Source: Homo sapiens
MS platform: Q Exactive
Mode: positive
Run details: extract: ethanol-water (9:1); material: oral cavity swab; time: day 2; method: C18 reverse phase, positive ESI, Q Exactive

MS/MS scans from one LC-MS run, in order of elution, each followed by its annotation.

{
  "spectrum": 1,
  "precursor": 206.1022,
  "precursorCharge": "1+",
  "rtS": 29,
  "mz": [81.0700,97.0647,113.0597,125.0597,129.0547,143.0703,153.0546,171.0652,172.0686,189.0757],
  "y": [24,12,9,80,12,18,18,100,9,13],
  "ion": ["C6H9+","C6H9O+","C6H9O2+","C7H9O2+","C6H9O3+","C7H11O3+","C8H9O3+","C8H11O4+","","C8H13O5+"]
}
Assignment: C8H16NO5+; most likely C8H12O5 as [M+NH4]+. No structure assigned. Confidence 0.99.

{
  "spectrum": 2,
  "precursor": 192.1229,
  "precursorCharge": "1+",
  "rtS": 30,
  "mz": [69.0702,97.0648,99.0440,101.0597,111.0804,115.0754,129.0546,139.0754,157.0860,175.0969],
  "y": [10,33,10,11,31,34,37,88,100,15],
  "ion": ["C5H9+","C6H9O+","C5H7O2+","C5H9O2+","C7H11O+","C6H11O2+","C6H9O3+","C8H11O2+","C8H13O3+","C8H15O4+"]
}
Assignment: Composition C8H18NO4+; not identified further. Confidence 1.00.

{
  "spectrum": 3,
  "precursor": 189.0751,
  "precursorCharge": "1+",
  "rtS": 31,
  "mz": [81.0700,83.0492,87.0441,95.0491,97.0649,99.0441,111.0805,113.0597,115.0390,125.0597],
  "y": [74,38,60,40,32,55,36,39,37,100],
  "ion": ["C6H9+","C5H7O+","C4H7O2+","C6H7O+","C6H9O+","C5H7O2+","C7H11O+","C6H9O2+","C5H7O3+","C7H9O2+"]
}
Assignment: Formula C8H12O5 ([M+H]+), rings plus double bonds: 3. No structure assigned.

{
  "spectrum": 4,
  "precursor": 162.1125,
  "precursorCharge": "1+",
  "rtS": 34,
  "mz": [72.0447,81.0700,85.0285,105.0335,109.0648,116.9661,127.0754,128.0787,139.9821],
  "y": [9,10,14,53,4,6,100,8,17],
  "ion": ["","C6H9+","C4H5O2+","","C7H9O+","","C7H11O2+","",""]
}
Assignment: C7H16NO3+; most likely C7H12O3 as [M+NH4]+. No structure assigned. Confidence 0.93.

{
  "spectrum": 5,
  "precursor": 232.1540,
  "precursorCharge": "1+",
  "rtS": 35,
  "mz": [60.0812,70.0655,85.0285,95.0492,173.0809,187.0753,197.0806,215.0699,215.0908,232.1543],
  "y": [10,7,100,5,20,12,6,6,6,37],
  "ion": ["C3H10N+","C4H8N+","C4H5O2+","C6H7O+","C8H13O4+","","","","","precursor"]
}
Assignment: Fragments are those of a acylcarnitine. Mass fits CAR 4:0, C11H21NO4, as [M+H]+.

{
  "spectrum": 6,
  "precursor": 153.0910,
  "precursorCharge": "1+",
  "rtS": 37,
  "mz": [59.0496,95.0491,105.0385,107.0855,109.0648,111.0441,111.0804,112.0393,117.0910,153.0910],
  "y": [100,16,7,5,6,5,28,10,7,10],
  "ion": ["C3H7O+","C6H7O+","","C8H11+","C7H9O+","C6H7O2+","C7H11O+","","","precursor"]
}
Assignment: Composition C9H13O2+; not identified further. Confidence 0.98.

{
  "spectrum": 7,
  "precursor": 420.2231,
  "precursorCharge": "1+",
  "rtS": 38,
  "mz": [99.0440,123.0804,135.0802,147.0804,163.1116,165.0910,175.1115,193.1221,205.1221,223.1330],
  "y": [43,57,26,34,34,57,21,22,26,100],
  "ion": ["C5H7O2+","","","C10H11O+","C11H15O+","C10H13O2+","C12H15O+","C12H17O2+","C13H17O2+","C13H19O3+"]
}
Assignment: C19H34NO9+; most likely C19H30O9 as [M+NH4]+. No structure assigned. Confidence 0.93.

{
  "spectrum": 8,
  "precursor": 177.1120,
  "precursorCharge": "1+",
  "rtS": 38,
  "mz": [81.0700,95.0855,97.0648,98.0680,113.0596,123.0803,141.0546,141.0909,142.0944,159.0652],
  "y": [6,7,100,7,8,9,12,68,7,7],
  "ion": ["C6H9+","C7H11+","C6H9O+","","C6H9O2+","","","C8H13O2+","",""]
}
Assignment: C8H17O4+; most likely C8H16O4 as [M+H]+. No structure assigned. Confidence 0.95.
Candidates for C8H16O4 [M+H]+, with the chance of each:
- 0.08 CC(O)C1(O)CCC(O)OC1C (in silico)
- 0.04 2,3-Dihydropyrenophorolic acid, CC(O)CCC(O)CCC(=O)O
- 0.88 not listed

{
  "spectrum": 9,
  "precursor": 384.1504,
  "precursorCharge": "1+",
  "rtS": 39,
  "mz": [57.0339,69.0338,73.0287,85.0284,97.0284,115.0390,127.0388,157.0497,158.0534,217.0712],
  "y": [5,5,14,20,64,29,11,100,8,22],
  "ion": ["C3H5O+","C4H5O+","C3H5O2+","C4H5O2+","C5H5O2+","C5H7O3+","C6H7O3+","C7H9O4+","","C9H13O6+"]
}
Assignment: C14H26NO11+; most likely C14H22O11 as [M+NH4]+. No structure assigned. Class: Organooxygen compounds. Confidence 0.99.

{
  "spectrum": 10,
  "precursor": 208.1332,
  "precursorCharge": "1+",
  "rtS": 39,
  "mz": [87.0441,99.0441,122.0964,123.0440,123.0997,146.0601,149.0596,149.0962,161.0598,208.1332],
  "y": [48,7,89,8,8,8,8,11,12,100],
  "ion": ["C4H7O2+","C5H7O2+","C8H12N+","C7H7O2+","","C9H8NO+","C9H9O2+","C10H13O+","","precursor"]
}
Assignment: Composition C12H18NO2+; not identified further. Confidence 0.99.

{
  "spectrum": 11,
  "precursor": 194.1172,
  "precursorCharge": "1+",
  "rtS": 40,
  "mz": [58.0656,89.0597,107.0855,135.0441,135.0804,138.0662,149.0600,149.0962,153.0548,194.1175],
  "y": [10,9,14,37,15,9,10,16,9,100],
  "ion": ["","","C8H11+","C8H7O2+","","","C9H9O2+","C10H13O+","","precursor"]
}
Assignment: Composition C11H16NO2+; not identified further. Confidence 1.00.

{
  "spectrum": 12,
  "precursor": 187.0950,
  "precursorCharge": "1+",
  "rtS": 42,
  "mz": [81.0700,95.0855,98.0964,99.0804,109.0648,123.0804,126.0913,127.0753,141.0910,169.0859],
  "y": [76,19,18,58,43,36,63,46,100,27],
  "ion": ["C6H9+","C7H11+","","C6H11O+","C7H9O+","","","C7H11O2+","C8H13O2+","C9H13O3+"]
}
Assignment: C9H15O4+; most likely C9H14O4 as [M+H]+. No structure assigned. Confidence 0.93.

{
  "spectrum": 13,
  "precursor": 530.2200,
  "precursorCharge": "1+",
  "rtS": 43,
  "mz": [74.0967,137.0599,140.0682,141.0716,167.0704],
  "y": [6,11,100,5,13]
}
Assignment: No confident match or formula.

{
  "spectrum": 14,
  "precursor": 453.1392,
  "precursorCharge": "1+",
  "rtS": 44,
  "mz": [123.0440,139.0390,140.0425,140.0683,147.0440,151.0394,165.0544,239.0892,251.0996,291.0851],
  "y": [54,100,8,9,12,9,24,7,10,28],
  "ion": ["C7H7O2+","C7H7O3+","","","C9H7O2+","C8H7O3+","C9H9O3+","","","C15H15O6+"]
}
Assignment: C21H25O11+; most likely C21H24O11 as [M+H]+. No structure assigned. Class: Flavonoids. Confidence 0.97.
Candidates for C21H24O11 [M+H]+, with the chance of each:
- 0.50 Catechin 7-O-glucopyranoside, OCC1OC(Oc2cc(O)c3c(c2)OC(c2ccc(O)c(O)c2)C(O)C3)C(O)C(O)C1O
- 0.17 Catechin-5-O-glucoside, OCC1OC(Oc2cc(O)cc3c2CC(O)C(c2ccc(O)c(O)c2)O3)C(O)C(O)C1O
- 0.07 Catechin 4'-O-glucopyranoside, OCC1OC(Oc2ccc(C3Oc4cc(O)cc(O)c4CC3O)cc2O)C(O)C(O)C1O
- 0.05 Catechin 3'-glucoside, OCC1OC(Oc2cc(C3Oc4cc(O)cc(O)c4CC3O)ccc2O)C(O)C(O)C1O
- 0.21 not listed

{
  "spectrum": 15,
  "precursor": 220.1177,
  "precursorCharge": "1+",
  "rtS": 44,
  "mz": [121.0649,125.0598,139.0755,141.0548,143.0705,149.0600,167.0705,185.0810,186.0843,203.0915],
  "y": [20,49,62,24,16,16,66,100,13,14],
  "ion": ["C8H9O+","C7H9O2+","C8H11O2+","C7H9O3+","C7H11O3+","C9H9O2+","C9H11O3+","C9H13O4+","","C9H15O5+"]
}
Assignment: Composition C9H18NO5+; not identified further. Confidence 1.00.

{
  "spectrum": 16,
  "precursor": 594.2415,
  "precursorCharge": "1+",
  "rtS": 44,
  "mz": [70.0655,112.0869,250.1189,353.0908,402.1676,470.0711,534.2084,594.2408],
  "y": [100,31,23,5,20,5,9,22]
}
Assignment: Not annotated.

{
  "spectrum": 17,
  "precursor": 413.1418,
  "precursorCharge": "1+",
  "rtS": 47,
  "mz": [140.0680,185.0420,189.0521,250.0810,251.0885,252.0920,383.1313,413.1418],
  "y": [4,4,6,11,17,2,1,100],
  "ion": ["","C6H10NaO5+","C9H10NaO3+","C11H15NaO5+•","C11H16NaO5+","","C16H24NaO9+","precursor"]
}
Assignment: C17H26NaO10+; most likely C17H26O10 as [M+Na]+. No structure assigned. Confidence 0.99.
Candidates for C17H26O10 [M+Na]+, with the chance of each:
- 0.48 COc1cc(CC(O)CO)cc(OC)c1OC1OC(CO)C(O)C(O)C1O
- 0.52 not listed

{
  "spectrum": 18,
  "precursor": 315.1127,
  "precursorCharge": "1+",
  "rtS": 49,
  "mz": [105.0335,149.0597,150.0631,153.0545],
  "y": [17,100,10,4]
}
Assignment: Unknown.

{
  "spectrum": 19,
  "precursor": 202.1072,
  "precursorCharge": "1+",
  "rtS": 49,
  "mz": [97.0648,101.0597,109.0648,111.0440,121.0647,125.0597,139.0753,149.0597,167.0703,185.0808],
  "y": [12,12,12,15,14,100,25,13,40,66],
  "ion": ["C6H9O+","C5H9O2+","C7H9O+","C6H7O2+","C8H9O+","C7H9O2+","C8H11O2+","C9H9O2+","C9H11O3+","C9H13O4+"]
}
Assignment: Composition C9H16NO4+; not identified further. Confidence 1.00.

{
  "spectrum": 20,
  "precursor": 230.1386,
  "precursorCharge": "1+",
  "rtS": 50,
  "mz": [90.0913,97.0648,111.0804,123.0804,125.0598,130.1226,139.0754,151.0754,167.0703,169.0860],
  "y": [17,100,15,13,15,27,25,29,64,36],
  "ion": ["","C6H9O+","C7H11O+","","C7H9O2+","","C8H11O2+","C9H11O2+","C9H11O3+","C9H13O3+"]
}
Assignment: Composition C11H20NO4+; not identified further. Confidence 1.00.

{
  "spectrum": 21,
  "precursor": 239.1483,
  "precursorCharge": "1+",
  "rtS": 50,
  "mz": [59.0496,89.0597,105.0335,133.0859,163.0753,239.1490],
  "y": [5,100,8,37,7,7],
  "ion": ["C3H7O+","C4H9O2+","C7H5O+","C6H13O3+","","precursor"]
}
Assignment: Composition C10H23O6+; not identified further. Class: Organooxygen compounds. May be an in-source fragment. Confidence 1.00.

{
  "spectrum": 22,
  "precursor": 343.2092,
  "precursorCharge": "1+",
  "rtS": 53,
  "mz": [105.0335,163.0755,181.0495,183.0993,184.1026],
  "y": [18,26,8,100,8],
  "ion": ["C7H5O+","C10H11O2+","","C8H16NaO3+",""]
}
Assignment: Composition C16H32NaO6+; not identified further. Confidence 0.97.

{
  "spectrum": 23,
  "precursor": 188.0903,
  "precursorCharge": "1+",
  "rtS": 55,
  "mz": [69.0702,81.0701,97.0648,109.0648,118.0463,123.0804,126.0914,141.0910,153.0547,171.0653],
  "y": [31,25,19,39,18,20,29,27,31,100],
  "ion": ["C5H9+","C6H9+","C6H9O+","C7H9O+","","","","","C8H9O3+","C8H11O4+"]
}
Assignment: Composition C8H14NO4+; not identified further. Confidence 0.99.

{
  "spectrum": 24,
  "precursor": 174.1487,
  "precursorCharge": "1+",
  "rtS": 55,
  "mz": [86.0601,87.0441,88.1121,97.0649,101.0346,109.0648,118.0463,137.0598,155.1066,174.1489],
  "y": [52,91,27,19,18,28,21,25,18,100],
  "ion": ["C4H8NO+","C4H7O2+","C5H14N+","C6H9O+","","","","","","precursor"]
}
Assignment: C9H20NO2+; most likely C9H19NO2 as [M+H]+. No structure assigned. Confidence 0.99.
Candidates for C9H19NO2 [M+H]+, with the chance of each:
- 0.37 4-(pentylamino)butanoic acid, CCCCCNCCCC(=O)O
- 0.05 4-(3-methylbutylamino)butanoic acid, CC(C)CCNCCCC(=O)O
- 0.04 4-(2-methylbutylamino)butanoic acid, CCC(C)CNCCCC(=O)O
- 0.54 not listed

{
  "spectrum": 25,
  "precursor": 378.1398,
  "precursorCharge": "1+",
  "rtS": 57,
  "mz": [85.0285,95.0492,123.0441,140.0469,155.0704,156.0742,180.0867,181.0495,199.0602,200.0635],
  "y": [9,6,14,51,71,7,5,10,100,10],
  "ion": ["C4H5O2+","C6H7O+","C7H7O2+","C7H8O3+•","C8H11O3+","","C6H14NO5+","C9H9O4+","C9H11O5+",""]
}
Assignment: [M+NH4]+ of C15H20O10: Glucosyringic acid, COc1cc(C(=O)O)cc(OC)c1OC1OC(CO)C(O)C(O)C1O, or an isomer much like it. Class: Tannins. Confidence 0.94.
Candidates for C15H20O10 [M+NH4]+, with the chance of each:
- 0.40 Glucosyringic acid, COc1cc(C(=O)O)cc(OC)c1OC1OC(CO)C(O)C(O)C1O
- 0.12 Benzoic acid + 1O, 2MeO, O-Hex, COc1cc(C(=O)OC2OC(CO)C(O)C(O)C2O)cc(OC)c1O
- 0.48 not listed

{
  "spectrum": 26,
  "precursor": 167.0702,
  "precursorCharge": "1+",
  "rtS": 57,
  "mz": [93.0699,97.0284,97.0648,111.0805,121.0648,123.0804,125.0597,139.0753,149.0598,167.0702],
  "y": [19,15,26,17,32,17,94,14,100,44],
  "ion": ["C7H9+","C5H5O2+","C6H9O+","C7H11O+","C8H9O+","","C7H9O2+","C8H11O2+","C9H9O2+","precursor"]
}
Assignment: Composition C9H11O3+; not identified further. Confidence 1.00.

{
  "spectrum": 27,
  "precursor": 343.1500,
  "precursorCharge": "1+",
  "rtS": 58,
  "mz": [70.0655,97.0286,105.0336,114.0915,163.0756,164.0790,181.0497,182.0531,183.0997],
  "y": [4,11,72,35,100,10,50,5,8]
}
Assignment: Not annotated.

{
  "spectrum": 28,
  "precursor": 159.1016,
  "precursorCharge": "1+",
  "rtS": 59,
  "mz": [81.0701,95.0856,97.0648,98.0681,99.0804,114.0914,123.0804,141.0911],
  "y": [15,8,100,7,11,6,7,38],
  "ion": ["C6H9+","C7H11+","C6H9O+","","C6H11O+","","","C8H13O2+"]
}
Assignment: C8H15O3+; most likely C8H14O3 as [M+H]+. No structure assigned. Confidence 0.96.

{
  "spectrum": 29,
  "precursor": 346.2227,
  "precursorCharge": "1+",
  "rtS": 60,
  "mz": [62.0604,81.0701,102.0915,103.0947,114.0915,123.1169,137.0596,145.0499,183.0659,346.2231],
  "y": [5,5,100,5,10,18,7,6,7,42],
  "ion": ["C2H8NO+","C6H9+","C5H12NO+","","C6H12NO+","C9H15+","C8H9O2+","C6H9O4+","C9H11O4+","precursor"]
}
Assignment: C17H32NO6+; most likely C17H31NO6 as [M+H]+. No structure assigned. Confidence 0.96.
Candidates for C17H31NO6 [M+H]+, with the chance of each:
- 0.16 CC1(C)CC(OC(=O)CCC(=O)OCCO)CC(C)(C)N1CCO (in silico)
- 0.05 CC1(C)CC(OCCOC(=O)CCC(=O)O)CC(C)(C)N1CCO (in silico)
- 0.79 not listed

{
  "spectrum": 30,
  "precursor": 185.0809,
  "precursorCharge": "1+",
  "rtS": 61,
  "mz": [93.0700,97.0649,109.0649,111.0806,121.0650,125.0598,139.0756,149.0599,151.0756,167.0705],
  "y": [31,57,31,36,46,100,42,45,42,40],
  "ion": ["C7H9+","C6H9O+","C7H9O+","C7H11O+","C8H9O+","C7H9O2+","C8H11O2+","C9H9O2+","","C9H11O3+"]
}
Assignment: Formula only (level 4): ion C9H13O4+; adduct uncertain.

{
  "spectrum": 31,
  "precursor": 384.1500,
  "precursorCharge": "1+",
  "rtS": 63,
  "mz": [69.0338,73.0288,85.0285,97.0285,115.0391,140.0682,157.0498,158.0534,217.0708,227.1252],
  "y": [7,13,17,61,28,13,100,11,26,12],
  "ion": ["C4H5O+","C3H5O2+","C4H5O2+","C5H5O2+","C5H7O3+","","C7H9O4+","","C9H13O6+",""]
}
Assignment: C14H26NO11+; most likely C14H22O11 as [M+NH4]+. No structure assigned. Class: Organooxygen compounds. Confidence 0.99.

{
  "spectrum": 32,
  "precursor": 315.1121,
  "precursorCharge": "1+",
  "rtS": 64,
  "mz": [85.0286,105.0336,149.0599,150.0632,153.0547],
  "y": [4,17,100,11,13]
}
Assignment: No annotation.

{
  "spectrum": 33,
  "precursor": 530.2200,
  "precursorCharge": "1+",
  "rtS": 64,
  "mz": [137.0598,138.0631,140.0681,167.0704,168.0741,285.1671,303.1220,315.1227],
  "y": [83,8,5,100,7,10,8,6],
  "ion": ["C8H9O2+","","","C9H11O3+","","","C17H19O5+",""]
}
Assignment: C24H36NO12+; most likely C24H32O12 as [M+NH4]+. No structure assigned. Confidence 0.99.

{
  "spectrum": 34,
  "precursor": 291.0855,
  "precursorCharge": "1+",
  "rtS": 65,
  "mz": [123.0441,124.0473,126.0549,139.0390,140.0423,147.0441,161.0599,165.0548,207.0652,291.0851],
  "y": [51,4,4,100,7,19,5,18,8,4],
  "ion": ["C7H7O2+","","","C7H7O3+","","C9H7O2+","C10H9O2+","C9H9O3+","C11H11O4+","precursor"]
}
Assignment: Putatively epicatechin (C15H14O6, [M+H]+): C1c2c(O)cc(O)cc2OC(c2ccc(O)c(O)c2)C1O The spectrum does not separate it from 3`,4,4`,5,7-Pentahydroxyflavan (Oc1cc(O)c2c(c1)OC(c1ccc(O)c(O)c1)CC2O). (Phenylpropanoids and polyketides / Flavonoids)

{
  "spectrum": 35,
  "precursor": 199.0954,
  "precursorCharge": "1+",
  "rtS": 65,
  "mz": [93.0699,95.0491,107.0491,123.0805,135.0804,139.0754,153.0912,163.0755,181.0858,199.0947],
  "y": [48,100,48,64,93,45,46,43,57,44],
  "ion": ["C7H9+","C6H7O+","C7H7O+","","","C8H11O2+","C9H13O2+","C10H11O2+","C10H13O3+","precursor"]
}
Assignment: C10H15O4+; most likely C10H14O4 as [M+H]+. No structure assigned. Confidence 0.90.

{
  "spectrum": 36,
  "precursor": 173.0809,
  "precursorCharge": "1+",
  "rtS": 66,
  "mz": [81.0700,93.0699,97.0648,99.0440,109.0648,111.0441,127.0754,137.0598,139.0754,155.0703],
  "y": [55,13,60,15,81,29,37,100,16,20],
  "ion": ["C6H9+","C7H9+","C6H9O+","C5H7O2+","C7H9O+","C6H7O2+","C7H11O2+","C8H9O2+","","C8H11O3+"]
}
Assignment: Composition C8H13O4+; not identified further. Confidence 0.99.

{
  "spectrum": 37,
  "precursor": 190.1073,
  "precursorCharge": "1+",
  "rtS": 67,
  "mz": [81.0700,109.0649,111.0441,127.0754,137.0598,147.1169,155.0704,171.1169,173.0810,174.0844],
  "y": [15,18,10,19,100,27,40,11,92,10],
  "ion": ["C6H9+","C7H9O+","C6H7O2+","C7H11O2+","C8H9O2+","","C8H11O3+","","C8H13O4+",""]
}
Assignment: C8H16NO4+; most likely C8H12O4 as [M+NH4]+. No structure assigned. Confidence 0.93.

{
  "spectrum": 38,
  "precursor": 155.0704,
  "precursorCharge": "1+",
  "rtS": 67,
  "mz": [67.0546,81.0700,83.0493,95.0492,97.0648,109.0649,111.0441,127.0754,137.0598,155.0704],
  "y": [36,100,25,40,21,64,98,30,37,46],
  "ion": ["C5H7+","C6H9+","C5H7O+","C6H7O+","C6H9O+","C7H9O+","C6H7O2+","C7H11O2+","C8H9O2+","precursor"]
}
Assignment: Composition C8H11O3+; not identified further. Confidence 1.00.
